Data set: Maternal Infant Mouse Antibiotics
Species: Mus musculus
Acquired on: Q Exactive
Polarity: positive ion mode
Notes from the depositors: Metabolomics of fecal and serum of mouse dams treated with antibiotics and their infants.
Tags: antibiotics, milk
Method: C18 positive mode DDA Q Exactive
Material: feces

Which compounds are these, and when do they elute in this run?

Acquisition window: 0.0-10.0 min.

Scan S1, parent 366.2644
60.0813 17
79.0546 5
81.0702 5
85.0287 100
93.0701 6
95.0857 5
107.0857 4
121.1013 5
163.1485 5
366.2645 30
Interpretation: CAR 14:3, C21H35NO4, [M+H]+; acylcarnitine by its class-specific fragments. Double-bond position and branching are not determined. Eluted at 259 s.

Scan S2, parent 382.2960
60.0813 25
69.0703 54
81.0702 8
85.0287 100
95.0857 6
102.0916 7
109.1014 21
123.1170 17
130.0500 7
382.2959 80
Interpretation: Level 3: CAR 15:2 | C22H39NO4 | [M+H]+. Eluted at 265 s.

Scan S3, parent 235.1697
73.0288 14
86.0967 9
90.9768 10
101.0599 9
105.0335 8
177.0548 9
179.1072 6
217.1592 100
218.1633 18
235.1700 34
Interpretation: Ion formula C15H23O2+; adduct and structure open. Eluted at 250 s.

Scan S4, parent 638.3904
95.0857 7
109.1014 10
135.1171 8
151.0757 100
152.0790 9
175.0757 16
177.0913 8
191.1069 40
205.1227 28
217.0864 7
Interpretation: Ion C34H56NO10+, likely [M+NH4]+ of C34H52O10; structure open. Likely class: Prenol lipids. Eluted at 277 s.

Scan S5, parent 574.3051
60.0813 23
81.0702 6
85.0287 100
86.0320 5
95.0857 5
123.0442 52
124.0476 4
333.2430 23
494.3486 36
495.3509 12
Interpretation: Ion C28H48NO9S+, likely [M+H]+ of C28H47NO9S; structure open. Eluted at 259 s.
Possible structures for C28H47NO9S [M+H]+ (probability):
- C[N+](C)(C)CC(CC(=O)[O-])OC(=O)CCCCCCCCCCCCCCc1cc(O)cc(OS(=O)(=O)O)c1 (in silico): 22%
- none of these: 78%

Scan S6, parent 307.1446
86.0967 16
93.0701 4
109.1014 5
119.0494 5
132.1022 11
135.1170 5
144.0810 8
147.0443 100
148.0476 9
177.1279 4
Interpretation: Ion C19H19N2O2+, likely [M+H]+ of C19H18N2O2; structure open. Eluted at 227 s.

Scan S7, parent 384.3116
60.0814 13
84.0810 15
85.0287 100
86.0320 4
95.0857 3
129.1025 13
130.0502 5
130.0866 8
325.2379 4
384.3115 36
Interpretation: acylcarnitine; CAR 15:1; C22H41NO4; [M+H]+. Eluted at 286 s.

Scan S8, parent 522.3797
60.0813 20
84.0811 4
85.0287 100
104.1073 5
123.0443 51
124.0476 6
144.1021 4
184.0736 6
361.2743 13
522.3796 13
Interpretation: Ion C30H52NO6+, likely [M+H]+ of C30H51NO6; structure open. Likely class: Fatty Acyls. Eluted at 279 s.
Possible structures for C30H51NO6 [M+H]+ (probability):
- C[N+](C)(C)CC(CC(=O)[O-])OC(=O)CCCCCCCCCCCCCCCCc1cc(O)cc(O)c1 (in silico): 18%
- CC(CCCCCCCCCCCCCCc1cc(O)cc(O)c1)C(=O)OC(CC(=O)[O-])C[N+](C)(C)C (in silico): 3%
- none of these: 79%

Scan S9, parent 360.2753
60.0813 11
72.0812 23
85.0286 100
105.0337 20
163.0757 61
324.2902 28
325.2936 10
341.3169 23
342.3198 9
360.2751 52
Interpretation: Level 3: CAR 12:0;O | C19H37NO5 | [M+H]+. Eluted at 231 s.

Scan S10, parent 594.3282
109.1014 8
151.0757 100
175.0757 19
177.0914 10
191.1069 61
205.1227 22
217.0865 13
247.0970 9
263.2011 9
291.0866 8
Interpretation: Ion C31H48NO10+, likely [M+NH4]+ of C31H44O10; structure open. Eluted at 277 s.

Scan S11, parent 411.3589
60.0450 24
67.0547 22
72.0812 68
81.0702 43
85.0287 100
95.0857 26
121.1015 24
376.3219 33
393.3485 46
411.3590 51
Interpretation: Tentative composition C24H47N2O3+. Eluted at 254 s.

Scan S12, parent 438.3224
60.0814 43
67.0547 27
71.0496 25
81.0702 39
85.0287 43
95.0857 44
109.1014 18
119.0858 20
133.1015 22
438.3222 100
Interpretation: Lipid: CAR 18:3;O (C25H43NO5, [M+H]+). Eluted at 276 s.

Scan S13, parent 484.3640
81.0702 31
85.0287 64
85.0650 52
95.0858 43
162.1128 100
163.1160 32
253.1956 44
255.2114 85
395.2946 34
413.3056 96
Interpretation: Lipid: CAR 20:2;O2 (C27H49NO6, [M+H]+). Eluted at 243 s.

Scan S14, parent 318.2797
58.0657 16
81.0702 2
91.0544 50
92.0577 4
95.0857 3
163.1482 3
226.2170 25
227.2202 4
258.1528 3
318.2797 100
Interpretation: Ion C21H36NO+, likely [M]+ of C21H36NO; structure open. Likely class: Benzene and substituted derivatives. Eluted at 228 s.
Possible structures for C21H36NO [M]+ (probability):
- CC(=O)CCCCCCCCCC[N+](C)(C)Cc1ccccc1 (in silico): 23%
- none of these: 77%

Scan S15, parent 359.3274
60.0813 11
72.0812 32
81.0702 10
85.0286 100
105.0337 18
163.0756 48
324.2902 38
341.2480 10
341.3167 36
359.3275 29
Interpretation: Ion C20H43N2O3+, likely [M+H]+ of C20H42N2O3; structure open. Eluted at 230 s.
Possible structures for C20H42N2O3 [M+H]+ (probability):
- NCCCCNC(=O)CCCCCCCCC(O)CCCCCCO (in silico): 6%
- NCCCCNC(=O)CCCCCCCC(O)CCCCCCCO (in silico): 5%
- none of these: 89%

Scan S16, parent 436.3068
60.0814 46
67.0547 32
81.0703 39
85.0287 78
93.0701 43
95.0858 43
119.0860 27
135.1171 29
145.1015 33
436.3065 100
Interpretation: CAR 18:4;O, C25H41NO5, [M+H]+; acylcarnitine by its class-specific fragments. The places of the oxygens and of any double bond are not determined. Eluted at 265 s.

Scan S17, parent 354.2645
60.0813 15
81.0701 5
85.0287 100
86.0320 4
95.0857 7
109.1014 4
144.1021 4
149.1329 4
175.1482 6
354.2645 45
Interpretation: Level 3: CAR 13:2 | C20H35NO4 | [M+H]+. Double-bond position and branching are not determined. Eluted at 250 s.

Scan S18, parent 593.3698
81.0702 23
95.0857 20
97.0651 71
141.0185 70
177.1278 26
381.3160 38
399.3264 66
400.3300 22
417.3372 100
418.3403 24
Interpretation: Ion C33H53O9+, likely [M+H]+ of C33H52O9; structure open. Likely class: Steroids and steroid derivatives. Eluted at 267 s.

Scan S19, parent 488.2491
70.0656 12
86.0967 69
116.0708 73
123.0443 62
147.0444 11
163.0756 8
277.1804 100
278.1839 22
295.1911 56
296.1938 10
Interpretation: Ion formula C23H38NO10+; adduct and structure open. Eluted at 223 s.

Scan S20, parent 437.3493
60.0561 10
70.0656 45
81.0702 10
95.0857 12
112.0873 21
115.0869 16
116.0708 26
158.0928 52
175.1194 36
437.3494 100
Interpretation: Ion C24H45N4O3+, likely [M+H]+ of C24H44N4O3; structure open. Eluted at 284 s.

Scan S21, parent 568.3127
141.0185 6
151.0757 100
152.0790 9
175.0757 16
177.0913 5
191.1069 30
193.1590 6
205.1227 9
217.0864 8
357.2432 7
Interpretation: Ion C29H46NO10+, likely [M+NH4]+ of C29H42O10; structure open. Eluted at 265 s.

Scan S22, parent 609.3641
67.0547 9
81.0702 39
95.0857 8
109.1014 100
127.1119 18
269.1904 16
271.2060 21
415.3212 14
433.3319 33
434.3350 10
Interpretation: Ion formula C33H53O10+; adduct and structure open. Likely class: Steroids and steroid derivatives. Eluted at 249 s.

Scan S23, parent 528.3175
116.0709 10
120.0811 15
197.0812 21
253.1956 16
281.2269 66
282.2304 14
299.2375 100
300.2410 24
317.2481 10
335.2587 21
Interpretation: Ion C27H46NO9+, likely [M+NH4]+ of C27H42O9; structure open. Likely class: Steroids and steroid derivatives. Eluted at 219 s.

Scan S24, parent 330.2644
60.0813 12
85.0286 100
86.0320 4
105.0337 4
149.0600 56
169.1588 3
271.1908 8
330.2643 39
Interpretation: CAR 11:0, C18H35NO4, [M+H]+; acylcarnitine by its class-specific fragments. Eluted at 249 s.

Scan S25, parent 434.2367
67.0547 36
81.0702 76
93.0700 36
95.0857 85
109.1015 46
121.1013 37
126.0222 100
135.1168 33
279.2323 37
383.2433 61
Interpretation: Precursor ion composition C24H36NO4S+; no structure assigned. Eluted at 226 s.

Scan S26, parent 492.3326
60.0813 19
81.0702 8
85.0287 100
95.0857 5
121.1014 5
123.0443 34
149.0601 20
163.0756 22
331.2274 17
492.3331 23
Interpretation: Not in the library, but it fragments like CAR 20:4 offset by +43.9898 = +CO2. Formula C28H45NO6, [M+H]+. The scaffold is a hypothesis. Eluted at 251 s.

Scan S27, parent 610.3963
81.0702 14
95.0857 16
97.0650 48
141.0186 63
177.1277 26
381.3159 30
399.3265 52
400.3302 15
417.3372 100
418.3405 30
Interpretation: Ion C33H56NO9+, likely [M+NH4]+ of C33H52O9; structure open. Likely class: Steroids and steroid derivatives. Eluted at 266 s.

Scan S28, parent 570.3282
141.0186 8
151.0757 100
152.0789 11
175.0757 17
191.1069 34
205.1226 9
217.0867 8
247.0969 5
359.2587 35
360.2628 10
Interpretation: Ion C29H48NO10+, likely [M+NH4]+ of C29H44O10; structure open. Eluted at 274 s.
